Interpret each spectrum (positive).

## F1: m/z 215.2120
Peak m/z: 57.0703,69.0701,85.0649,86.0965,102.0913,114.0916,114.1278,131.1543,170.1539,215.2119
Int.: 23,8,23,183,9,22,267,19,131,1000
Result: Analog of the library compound (CCNCCCCCNC(C)=O); mass difference +42.0470, +C3H6. Likely C12H26N2O, observed as [M+H]+. Elutes at 76 s.
Peak formulas, by exact mass: 69.0701 C5H9+ | 86.0965 C5H12N+ | 102.0913 C5H12NO+ | 114.0916 C6H12NO+ | 114.1278 C7H16N+ | 131.1543 C7H19N2+ (loss of C5H8O) | 170.1539 C10H20NO+ (loss of C2H7N) | 215.2119 C12H27N2O+ (precursor)

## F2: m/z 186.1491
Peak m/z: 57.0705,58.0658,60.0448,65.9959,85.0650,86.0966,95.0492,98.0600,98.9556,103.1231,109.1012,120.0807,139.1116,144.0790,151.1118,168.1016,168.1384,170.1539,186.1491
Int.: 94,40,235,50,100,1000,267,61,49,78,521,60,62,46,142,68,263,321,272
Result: Composition C10H20NO2+; not identified further. Estimated probability 0.99. Elutes at 58 s.
Peak formulas, by exact mass: 57.0705 C4H9+ | 58.0658 C3H8N+ | 60.0448 C2H6NO+ | 85.0650 C5H9O+ | 86.0966 C5H12N+ | 95.0492 C6H7O+ (loss of C4H13NO) | 98.0600 C5H8NO+ (loss of C5H12O) | 109.1012 C8H13+ (loss of C2H7NO2) | 120.0807 C8H10N+ (loss of C2H10O2) | 139.1116 C9H15O+ (loss of CH5NO) | 151.1118 C10H15O+ (loss of H2O + NH3) | 168.1384 C10H18NO+ (loss of H2O) | 186.1491 C10H20NO2+ (precursor)

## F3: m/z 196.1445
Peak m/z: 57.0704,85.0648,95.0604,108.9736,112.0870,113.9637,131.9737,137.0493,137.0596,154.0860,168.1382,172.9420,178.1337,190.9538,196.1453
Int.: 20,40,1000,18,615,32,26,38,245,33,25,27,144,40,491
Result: Likely formula C10H17N3O ([M+H]+, ion C10H18N3O+). Likely class: Fatty Acyls. Estimated probability 0.97. Elutes at 59 s.
Peak formulas, by exact mass: 95.0604 C5H7N2+ | 112.0870 C5H10N3+ (loss of C5H8O) | 178.1337 C10H16N3+ (loss of H2O) | 196.1453 C10H18N3O+ (precursor)

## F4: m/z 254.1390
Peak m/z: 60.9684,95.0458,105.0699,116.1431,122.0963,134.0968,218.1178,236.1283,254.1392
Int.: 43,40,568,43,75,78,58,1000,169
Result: Likely formula C13H19NO4 ([M+H]+, ion C13H20NO4+). Likely class: Benzene and substituted derivatives. Estimated probability 0.98. Elutes at 49 s.
Peak formulas, by exact mass: 105.0699 C8H9+ | 122.0963 C8H12N+ | 134.0968 C9H12N+ | 218.1178 C13H16NO2+ (loss of 2 H2O) | 236.1283 C13H18NO3+ (loss of H2O) | 254.1392 C13H20NO4+ (precursor)

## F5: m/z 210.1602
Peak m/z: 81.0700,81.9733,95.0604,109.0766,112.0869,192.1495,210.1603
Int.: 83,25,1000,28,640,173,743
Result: Likely formula C11H19N3O ([M+H]+, ion C11H20N3O+). Likely class: Fatty Acyls. Estimated probability 1.00. Elutes at 89 s.
Peak formulas, by exact mass: 81.0700 C6H9+ | 95.0604 C5H7N2+ | 112.0869 C5H10N3+ (loss of C6H10O) | 192.1495 C11H18N3+ (loss of H2O) | 210.1603 C11H20N3O+ (precursor)

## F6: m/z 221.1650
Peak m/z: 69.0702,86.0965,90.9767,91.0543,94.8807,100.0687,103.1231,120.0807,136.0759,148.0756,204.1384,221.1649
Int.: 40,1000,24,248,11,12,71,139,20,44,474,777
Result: Likely formula C13H20N2O ([M+H]+, ion C13H21N2O+). Likely class: Benzene and substituted derivatives. Estimated probability 0.99. Elutes at 91 s.
Peak formulas, by exact mass: 69.0702 C5H9+ | 86.0965 C5H12N+ | 91.0543 C7H7+ | 103.1231 C5H15N2+ | 120.0807 C8H10N+ | 148.0756 C9H10NO+ (loss of C4H11N) | 204.1384 C13H18NO+ (loss of NH3) | 221.1649 C13H21N2O+ (precursor)
Candidates for C13H20N2O [M+H]+, with the chance of each: N-(5-aminopentyl)-2-phenylacetamide, NCCCCCNC(=O)Cc1ccccc1 (in silico): 0.23 | something else: 0.77

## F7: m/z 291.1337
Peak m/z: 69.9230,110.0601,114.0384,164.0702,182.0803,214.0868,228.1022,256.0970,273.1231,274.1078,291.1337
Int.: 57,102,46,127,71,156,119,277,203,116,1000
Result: Likely formula C15H18N2O4 ([M+H]+, ion C15H19N2O4+). Estimated probability 0.81. Elutes at 80 s.
Peak formulas, by exact mass: 110.0601 C6H8NO+ | 164.0702 C9H10NO2+ | 182.0803 C9H12NO3+ | 214.0868 C13H12NO2+ (loss of C2H7NO2) | 228.1022 C14H14NO2+ (loss of CH5NO2) | 256.0970 C15H14NO3+ (loss of H2O + NH3) | 273.1231 C15H17N2O3+ (loss of H2O) | 274.1078 C15H16NO4+ (loss of NH3) | 291.1337 C15H19N2O4+ (precursor)

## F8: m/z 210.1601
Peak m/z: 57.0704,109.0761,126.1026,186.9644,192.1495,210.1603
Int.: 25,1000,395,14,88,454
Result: Likely formula C11H19N3O ([M+H]+, ion C11H20N3O+). Likely class: Fatty Acyls. Estimated probability 0.99. Elutes at 42 s.
Peak formulas, by exact mass: 109.0761 C6H9N2+ | 126.1026 C6H12N3+ (loss of C5H8O) | 192.1495 C11H18N3+ (loss of H2O) | 210.1603 C11H20N3O+ (precursor)

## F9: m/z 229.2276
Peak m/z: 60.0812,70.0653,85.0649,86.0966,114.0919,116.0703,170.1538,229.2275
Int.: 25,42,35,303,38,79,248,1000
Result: Composition C13H29N2O+; not identified further. Estimated probability 0.95. Elutes at 89 s.
Peak formulas, by exact mass: 60.0812 C3H10N+ | 70.0653 C4H8N+ | 85.0649 C5H9O+ | 86.0966 C5H12N+ | 114.0919 C6H12NO+ | 170.1538 C10H20NO+ (loss of C3H9N) | 229.2275 C13H29N2O+ (precursor)

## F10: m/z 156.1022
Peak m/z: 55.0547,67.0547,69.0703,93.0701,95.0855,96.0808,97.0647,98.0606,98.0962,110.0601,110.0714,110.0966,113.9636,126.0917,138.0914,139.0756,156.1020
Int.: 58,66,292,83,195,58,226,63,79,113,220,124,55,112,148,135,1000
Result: Composition C8H14NO2+; not identified further. Estimated probability 0.99. Elutes at 63 s.
Peak formulas, by exact mass: 55.0547 C4H7+ | 67.0547 C5H7+ (loss of C3H7NO2) | 69.0703 C5H9+ (loss of C3H5NO2) | 93.0701 C7H9+ (loss of CH5NO2) | 95.0855 C7H11+ (loss of CH3NO2) | 96.0808 C6H10N+ (loss of C2H4O2) | 97.0647 C6H9O+ (loss of C2H5NO) | 98.0606 C5H8NO+ (loss of C3H6O) | 98.0962 C6H12N+ (loss of C2H2O2) | 110.0601 C6H8NO+ (loss of C2H6O) | 110.0966 C7H12N+ (loss of CH2O2) | 126.0917 C7H12NO+ (loss of CH2O) | 138.0914 C8H12NO+ (loss of H2O) | 139.0756 C8H11O2+ (loss of NH3) | 156.1020 C8H14NO2+ (precursor)

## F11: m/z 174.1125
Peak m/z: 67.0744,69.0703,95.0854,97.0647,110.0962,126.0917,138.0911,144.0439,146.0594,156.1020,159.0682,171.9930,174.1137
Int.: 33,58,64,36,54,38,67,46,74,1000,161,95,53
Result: Likely formula C8H15NO3 ([M+H]+, ion C8H16NO3+). Estimated probability 0.83. Elutes at 85 s.
Peak formulas, by exact mass: 69.0703 C5H9+ | 95.0854 C7H11+ (loss of CH5NO3) | 110.0962 C7H12N+ (loss of CH2O2 + H2O) | 138.0911 C8H12NO+ (loss of 2 H2O) | 156.1020 C8H14NO2+ (loss of H2O) | 174.1137 C8H16NO3+ (precursor)

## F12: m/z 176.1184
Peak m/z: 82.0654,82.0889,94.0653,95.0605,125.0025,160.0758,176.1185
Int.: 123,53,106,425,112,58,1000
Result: Likely formula C10H13N3 ([M+H]+, ion C10H14N3+). Estimated probability 0.95. Elutes at 75 s.
Peak formulas, by exact mass: 82.0654 C5H8N+ (loss of C5H6N2) | 94.0653 C6H8N+ (loss of C4H6N2) | 95.0605 C5H7N2+ (loss of C5H7N) | 176.1185 C10H14N3+ (precursor)

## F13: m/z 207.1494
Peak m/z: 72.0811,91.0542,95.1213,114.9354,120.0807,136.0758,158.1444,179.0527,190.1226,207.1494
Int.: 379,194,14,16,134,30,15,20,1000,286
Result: Likely formula C12H18N2O ([M+H]+, ion C12H19N2O+). Likely class: Benzene and substituted derivatives. Estimated probability 1.00. Elutes at 57 s.
Peak formulas, by exact mass: 72.0811 C4H10N+ | 91.0542 C7H7+ | 120.0807 C8H10N+ (loss of C4H9NO) | 190.1226 C12H16NO+ (loss of NH3) | 207.1494 C12H19N2O+ (precursor)
Candidates for C12H18N2O [M+H]+, with the chance of each: N-(4-aminobutyl)-2-phenylacetamide, NCCCCNC(=O)Cc1ccccc1 (in silico): 0.22 | something else: 0.78

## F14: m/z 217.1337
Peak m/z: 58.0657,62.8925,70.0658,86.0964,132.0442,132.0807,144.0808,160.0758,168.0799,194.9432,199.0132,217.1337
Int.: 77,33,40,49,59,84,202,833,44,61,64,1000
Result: Composition C13H17N2O+; not identified further. Estimated probability 1.00. Elutes at 91 s.
Peak formulas, by exact mass: 58.0657 C3H8N+ | 70.0658 C4H8N+ | 86.0964 C5H12N+ | 132.0442 C8H6NO+ (loss of C5H11N) | 132.0807 C9H10N+ (loss of C4H7NO) | 144.0808 C10H10N+ (loss of C3H7NO) | 160.0758 C10H10NO+ (loss of C3H7N) | 168.0799 C12H10N+ (loss of CH7NO) | 217.1337 C13H17N2O+ (precursor)

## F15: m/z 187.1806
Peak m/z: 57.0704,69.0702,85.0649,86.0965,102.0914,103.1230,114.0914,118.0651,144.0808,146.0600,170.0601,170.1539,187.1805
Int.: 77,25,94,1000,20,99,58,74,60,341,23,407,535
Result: Likely formula C10H22N2O ([M+H]+, ion C10H23N2O+). Likely class: Carboximidic acids and derivatives. Estimated probability 0.99. Elutes at 52 s.
Peak formulas, by exact mass: 57.0704 C4H9+ | 85.0649 C5H9O+ | 86.0965 C5H12N+ | 103.1230 C5H15N2+ (loss of C5H8O) | 114.0914 C6H12NO+ (loss of C4H11N) | 170.1539 C10H20NO+ (loss of NH3) | 187.1805 C10H23N2O+ (precursor)
Candidates for C10H22N2O [M+H]+, with the chance of each: C5:0 Cadaverine, CCCCC(=O)NCCCCCN (in silico): 0.08 | N-(5-aminopentyl)-3-methylbutanamide, CC(C)CC(=O)NCCCCCN (in silico): 0.04 | something else: 0.88

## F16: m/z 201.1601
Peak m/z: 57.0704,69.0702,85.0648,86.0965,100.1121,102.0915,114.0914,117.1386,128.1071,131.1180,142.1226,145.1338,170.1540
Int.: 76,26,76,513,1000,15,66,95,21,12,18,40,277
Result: Likely formula C10H20N2O2 ([M+H]+, ion C10H21N2O2+). Estimated probability 0.94. Elutes at 75 s.
Peak formulas, by exact mass: 57.0704 C4H9+ | 85.0648 C5H9O+ | 86.0965 C5H12N+ | 100.1121 C6H14N+ | 114.0914 C6H12NO+ (loss of C4H9NO) | 117.1386 C6H17N2+ (loss of C4H4O2) | 145.1338 C7H17N2O+ (loss of C3H4O)

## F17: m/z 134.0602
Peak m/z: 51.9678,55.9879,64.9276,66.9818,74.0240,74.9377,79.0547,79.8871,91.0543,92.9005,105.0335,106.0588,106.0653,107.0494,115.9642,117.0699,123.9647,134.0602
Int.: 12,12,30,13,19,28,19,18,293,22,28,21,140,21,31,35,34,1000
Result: Likely formula C8H7NO ([M+H]+, ion C8H8NO+). Estimated probability 0.92. Elutes at 62 s.
Peak formulas, by exact mass: 79.0547 C6H7+ (loss of C2HNO) | 91.0543 C7H7+ (loss of HNCO) | 105.0335 C7H5O+ (loss of CH3N) | 106.0653 C7H8N+ (loss of CO) | 107.0494 C7H7O+ (loss of HCN) | 134.0602 C8H8NO+ (precursor)
Candidates for C8H7NO [M+H]+, with the chance of each: 2-Oxindole, O=C1Cc2ccccc2N1: 0.04 | 3,3a-dihydroindol-2-one, O=C1CC2C=CC=CC2=N1: 0.04 | 9-azatricyclo[4.3.0.02,9]nona-3,5-dien-8-one, O=C1CC2=CC=CC3C2N13: 0.03 | something else: 0.89

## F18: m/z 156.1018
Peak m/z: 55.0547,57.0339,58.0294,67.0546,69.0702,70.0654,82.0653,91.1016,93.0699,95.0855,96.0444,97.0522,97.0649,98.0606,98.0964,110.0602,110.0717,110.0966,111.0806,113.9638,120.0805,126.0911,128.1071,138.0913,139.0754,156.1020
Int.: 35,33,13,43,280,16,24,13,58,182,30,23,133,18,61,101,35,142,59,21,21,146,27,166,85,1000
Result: Composition C8H14NO2+; not identified further. Estimated probability 0.99. Elutes at 86 s.
Peak formulas, by exact mass: 55.0547 C4H7+ | 57.0339 C3H5O+ (loss of C5H9NO) | 58.0294 C2H4NO+ (loss of C6H10O) | 67.0546 C5H7+ (loss of C3H7NO2) | 69.0702 C5H9+ (loss of C3H5NO2) | 70.0654 C4H8N+ (loss of C4H6O2) | 82.0653 C5H8N+ (loss of C3H6O2) | 93.0699 C7H9+ (loss of CH5NO2) | 95.0855 C7H11+ (loss of CH3NO2) | 96.0444 C5H6NO+ (loss of C3H8O) | 97.0649 C6H9O+ (loss of C2H5NO) | 98.0606 C5H8NO+ (loss of C3H6O) | 98.0964 C6H12N+ (loss of C2H2O2) | 110.0602 C6H8NO+ (loss of C2H6O) | 110.0966 C7H12N+ (loss of CH2O2) | 111.0806 C7H11O+ (loss of CH3NO) | 120.0805 C8H10N+ (loss of 2 H2O) | 126.0911 C7H12NO+ (loss of CH2O) | 128.1071 C7H14NO+ (loss of CO) | 138.0913 C8H12NO+ (loss of H2O) | 139.0754 C8H11O2+ (loss of NH3) | 156.1020 C8H14NO2+ (precursor)

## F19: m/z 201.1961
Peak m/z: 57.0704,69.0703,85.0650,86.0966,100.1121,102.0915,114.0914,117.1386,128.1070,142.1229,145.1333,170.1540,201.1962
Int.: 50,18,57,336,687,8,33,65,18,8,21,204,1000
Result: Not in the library, but it fragments like C5:0 Cadaverine (CCCCC(=O)NCCCCCN) offset by +14.0157 = +CH2. Ion C11H25N2O+, neutral C11H24N2O. Suggests one more CH2 (methylated form or homolog). The formula is firmer than the structure. Elutes at 70 s.
Peak formulas, by exact mass: 57.0704 C4H9+ | 69.0703 C5H9+ | 85.0650 C5H9O+ | 86.0966 C5H12N+ | 100.1121 C6H14N+ | 102.0915 C5H12NO+ (loss of C6H13N) | 114.0914 C6H12NO+ (loss of C5H13N) | 117.1386 C6H17N2+ (loss of C5H8O) | 128.1070 C7H14NO+ (loss of C4H11N) | 142.1229 C8H16NO+ (loss of C3H9N) | 145.1333 C7H17N2O+ (loss of C4H8) | 170.1540 C10H20NO+ (loss of CH5N) | 201.1962 C11H25N2O+ (precursor)

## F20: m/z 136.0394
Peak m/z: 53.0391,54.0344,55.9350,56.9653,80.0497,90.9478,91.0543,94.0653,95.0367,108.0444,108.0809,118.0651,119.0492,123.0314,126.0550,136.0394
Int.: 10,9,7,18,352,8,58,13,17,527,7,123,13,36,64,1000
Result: Composition C7H6NO2+; not identified further. Estimated probability 1.00. Elutes at 43 s.
Peak formulas, by exact mass: 80.0497 C5H6N+ (loss of C2O2) | 108.0444 C6H6NO+ (loss of CO) | 136.0394 C7H6NO2+ (precursor)

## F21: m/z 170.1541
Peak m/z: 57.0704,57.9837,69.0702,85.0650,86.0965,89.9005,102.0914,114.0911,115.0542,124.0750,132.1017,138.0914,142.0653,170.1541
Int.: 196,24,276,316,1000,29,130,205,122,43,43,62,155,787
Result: Composition C10H20NO+; not identified further. Estimated probability 1.00. Elutes at 53 s.
Peak formulas, by exact mass: 57.0704 C4H9+ | 69.0702 C5H9+ | 85.0650 C5H9O+ (loss of C5H11N) | 86.0965 C5H12N+ (loss of C5H8O) | 102.0914 C5H12NO+ (loss of C5H8) | 114.0911 C6H12NO+ (loss of C4H8) | 170.1541 C10H20NO+ (precursor)
Candidates for C10H21NO2 [M+H-H2O]+, with the chance of each: N-(4-hydroxypentyl)pentanamide, CCCCC(=O)NCCCC(C)O: 0.17 | N-(3-hydroxypentyl)pentanamide, CCCCC(=O)NCCC(O)CC: 0.04 | something else: 0.79

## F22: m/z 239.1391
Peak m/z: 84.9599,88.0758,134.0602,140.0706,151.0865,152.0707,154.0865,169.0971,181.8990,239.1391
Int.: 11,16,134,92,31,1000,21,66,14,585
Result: Likely formula C12H18N2O3 ([M+H]+, ion C12H19N2O3+). Likely class: Pyridines and derivatives. Estimated probability 0.99. Elutes at 84 s.
Peak formulas, by exact mass: 134.0602 C8H8NO+ | 140.0706 C7H10NO2+ (loss of C5H9NO) | 152.0707 C8H10NO2+ (loss of C4H9NO) | 169.0971 C8H13N2O2+ (loss of C4H6O) | 239.1391 C12H19N2O3+ (precursor)
Candidates for C12H18N2O3 [M+H]+, with the chance of each: CCCC(=O)NCc1c(CO)cnc(C)c1O (in silico): 0.07 | Cc1ncc(CO)c(CNC(=O)C(C)C)c1O: 0.05 | something else: 0.88

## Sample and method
Source given for the study: environmental samples
Acquired on: Q Exactive
Study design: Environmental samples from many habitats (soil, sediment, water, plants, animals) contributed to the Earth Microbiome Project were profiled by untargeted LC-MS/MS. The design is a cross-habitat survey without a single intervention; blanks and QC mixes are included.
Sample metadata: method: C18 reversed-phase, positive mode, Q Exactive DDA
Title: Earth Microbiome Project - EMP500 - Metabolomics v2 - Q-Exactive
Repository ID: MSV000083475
